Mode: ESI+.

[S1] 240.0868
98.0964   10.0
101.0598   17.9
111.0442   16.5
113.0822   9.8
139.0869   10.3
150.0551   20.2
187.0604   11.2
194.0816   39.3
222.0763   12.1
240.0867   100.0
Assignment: C11H14NO5+; most likely C11H13NO5 as [M+H]+. No structure assigned. Confidence 0.73. Retention 0.4 min.
Peak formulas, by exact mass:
240.0867 C11H14NO5+ (precursor)
222.0763 C11H12NO4+ (H2O lost)
194.0816 C10H12NO3+ (CH2O2 lost)
187.0604 C8H11O5+ (C3H3N lost)
150.0551 C8H8NO2+ (C3H6O3 lost)
111.0442 C6H7O2+
101.0598 C5H9O2+

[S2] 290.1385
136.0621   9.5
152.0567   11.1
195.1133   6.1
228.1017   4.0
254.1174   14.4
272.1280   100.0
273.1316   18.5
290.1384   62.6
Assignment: C16H20NO4+; most likely C16H19NO4 as [M+H]+. No structure assigned. Confidence 0.73. Retention 0.5 min.
Ranked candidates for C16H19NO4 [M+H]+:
0.13 Dihydrolycorine, OC1CC2CCN3Cc4cc5c(cc4C(C1O)C23)OCO5
0.04 OC1CCC2N3CCC2(c2cc4c(cc2C3)OCO4)C1O
0.83 not listed
Peak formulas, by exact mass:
290.1384 C16H20NO4+ (precursor)
272.1280 C16H18NO3+ (H2O lost)
254.1174 C16H16NO2+ (2 H2O lost)
228.1017 C14H14NO2+ (C2H6O2 lost)

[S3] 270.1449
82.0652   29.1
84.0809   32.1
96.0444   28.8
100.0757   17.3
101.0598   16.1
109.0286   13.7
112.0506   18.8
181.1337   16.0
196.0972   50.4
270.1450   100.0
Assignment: Best ion formula, uncertain: C12H20N3O4+. Confidence 0.63. Retention 0.4 min.
Peak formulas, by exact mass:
270.1450 C12H20N3O4+ (precursor)
196.0972 C10H14NO3+ (C2H6N2O lost)
181.1337 C10H17N2O+ (C2H3NO3 lost)
112.0506 C4H6N3O+
109.0286 C6H5O2+
101.0598 C5H9O2+
100.0757 C5H10NO+
96.0444 C5H6NO+
84.0809 C5H10N+
82.0652 C5H8N+

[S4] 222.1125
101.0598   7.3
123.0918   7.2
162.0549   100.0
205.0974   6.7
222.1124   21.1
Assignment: Ion formula C12H16NO3+; adduct and structure open. Confidence 1.00. Retention 0.5 min.
Peak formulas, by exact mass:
222.1124 C12H16NO3+ (precursor)
162.0549 C9H8NO2+ (C3H8O lost)
101.0598 C5H9O2+

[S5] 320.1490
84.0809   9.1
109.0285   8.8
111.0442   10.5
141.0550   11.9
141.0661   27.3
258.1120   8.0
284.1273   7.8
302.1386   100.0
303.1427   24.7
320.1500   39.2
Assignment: Best ion formula, uncertain: C17H22NO5+. Confidence 0.87. Retention 0.5 min.
Ranked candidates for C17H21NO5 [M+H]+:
0.14 1-Epideacetylbowdensine, COc1c2c(cc3c1OCO3)C13CCN(C2)C1CCC(O)C3O
0.03 COc1cc2c(cc1O)C1C(O)C(OC)C=C3CC[N+]([O-])(C2)C31
0.83 not listed
Peak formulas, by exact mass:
320.1500 C17H22NO5+ (precursor)
302.1386 C17H20NO4+ (H2O lost)
284.1273 C17H18NO3+ (2 H2O lost)
258.1120 C15H16NO3+ (C2H6O2 lost)
141.0550 C7H9O3+
111.0442 C6H7O2+
109.0285 C6H5O2+
84.0809 C5H10N+

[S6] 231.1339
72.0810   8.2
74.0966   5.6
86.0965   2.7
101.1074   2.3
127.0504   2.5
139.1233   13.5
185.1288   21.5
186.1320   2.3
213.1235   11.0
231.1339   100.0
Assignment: C10H19N2O4+; most likely C10H18N2O4 as [M+H]+. No structure assigned. Class: Carboxylic acids and derivatives. Confidence 0.84. Retention 0.4 min.
Peak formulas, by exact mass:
231.1339 C10H19N2O4+ (precursor)
213.1235 C10H17N2O3+ (H2O lost)
185.1288 C9H17N2O2+ (CH2O2 lost)
139.1233 C8H15N2+ (C2H4O4 lost)
127.0504 C5H7N2O2+
101.1074 C5H13N2+
86.0965 C5H12N+
74.0966 C4H12N+
72.0810 C4H10N+

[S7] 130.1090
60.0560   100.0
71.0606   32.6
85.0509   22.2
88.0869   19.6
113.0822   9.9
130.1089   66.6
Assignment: C4H12N5+; most likely C4H11N5 as [M+H]+. No structure assigned. Class: Organonitrogen compounds. Confidence 0.99. Retention 0.4 min.
Peak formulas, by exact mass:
130.1089 C4H12N5+ (precursor)
113.0822 C4H9N4+ (NH3 lost)
88.0869 C3H10N3+ (CH2N2 lost)
71.0606 C3H7N2+ (CH5N3 lost)

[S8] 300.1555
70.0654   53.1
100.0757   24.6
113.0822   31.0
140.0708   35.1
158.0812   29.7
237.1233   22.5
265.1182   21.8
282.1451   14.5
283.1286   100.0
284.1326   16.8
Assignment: C13H22N3O5+; most likely C13H21N3O5 as [M+H]+. No structure assigned. Confidence 0.79. Retention 0.4 min.
Peak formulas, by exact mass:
283.1286 C13H19N2O5+ (NH3 lost)
282.1451 C13H20N3O4+ (H2O lost)
265.1182 C13H17N2O4+ (H2O + NH3 lost)
237.1233 C12H17N2O3+ (CH5NO2 lost)
158.0812 C7H12NO3+
140.0708 C7H10NO2+
100.0757 C5H10NO+
70.0654 C4H8N+

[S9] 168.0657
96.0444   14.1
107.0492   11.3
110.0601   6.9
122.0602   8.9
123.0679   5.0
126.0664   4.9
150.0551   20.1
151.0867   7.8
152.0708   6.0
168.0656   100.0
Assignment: Ion formula C8H10NO3+; adduct and structure open. Confidence 1.00. Retention 0.4 min.
Peak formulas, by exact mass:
168.0656 C8H10NO3+ (precursor)
150.0551 C8H8NO2+ (H2O lost)
123.0679 C7H9NO+•
122.0602 C7H8NO+ (CH2O2 lost)
110.0601 C6H8NO+ (C2H2O2 lost)
107.0492 C7H7O+ (CH3NO2 lost)
96.0444 C5H6NO+ (C3H4O2 lost)

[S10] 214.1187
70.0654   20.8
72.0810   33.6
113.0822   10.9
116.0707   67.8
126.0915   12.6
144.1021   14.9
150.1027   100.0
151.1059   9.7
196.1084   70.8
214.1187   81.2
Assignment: C9H16N3O3+; most likely C9H15N3O3 as [M+H]+. No structure assigned. Confidence 0.89. Retention 0.4 min.
Ranked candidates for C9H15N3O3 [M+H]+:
0.10 CC(C)C(NC(=O)C=CC(=N)N)C(=O)O (in silico)
0.90 not listed
Peak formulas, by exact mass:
214.1187 C9H16N3O3+ (precursor)
196.1084 C9H14N3O2+ (H2O lost)
150.1027 C8H12N3+ (CH2O2 + H2O lost)
144.1021 C7H14NO2+ (C2H2N2O lost)
126.0915 C7H12NO+ (C2H4N2O2 lost)
116.0707 C5H10NO2+ (C4H6N2O lost)
72.0810 C4H10N+
70.0654 C4H8N+

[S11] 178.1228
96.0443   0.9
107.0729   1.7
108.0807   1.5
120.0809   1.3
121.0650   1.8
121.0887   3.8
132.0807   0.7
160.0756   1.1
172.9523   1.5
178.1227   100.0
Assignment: Ion formula C11H16NO+; adduct and structure open. Confidence 0.98. Retention 0.5 min.
Peak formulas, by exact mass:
178.1227 C11H16NO+ (precursor)
132.0807 C9H10N+ (C2H6O lost)
121.0887 C8H11N+•
121.0650 C8H9O+ (C3H7N lost)
120.0809 C8H10N+ (C3H6O lost)
108.0807 C7H10N+ (C4H6O lost)
107.0729 C7H9N+•
96.0443 C5H6NO+ (C6H10 lost)

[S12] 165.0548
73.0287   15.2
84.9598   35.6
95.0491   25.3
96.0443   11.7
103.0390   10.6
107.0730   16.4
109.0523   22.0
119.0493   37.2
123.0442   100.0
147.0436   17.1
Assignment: Ion formula C9H9O3+; adduct and structure open. Confidence 1.00. Retention 0.4 min.
Peak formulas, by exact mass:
147.0436 C9H7O2+ (H2O lost)
123.0442 C7H7O2+ (C2H2O lost)
119.0493 C8H7O+ (CH2O2 lost)
95.0491 C6H7O+ (C3H2O2 lost)
73.0287 C3H5O2+ (C6H4O lost)

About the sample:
Organism or sample type: Homo sapiens
Instrument: Q Exactive
Method: positive mode, Q Exactive
Clinical group: schizophrenia
Material: stool
Study: Schizophrenia and aging study
Repository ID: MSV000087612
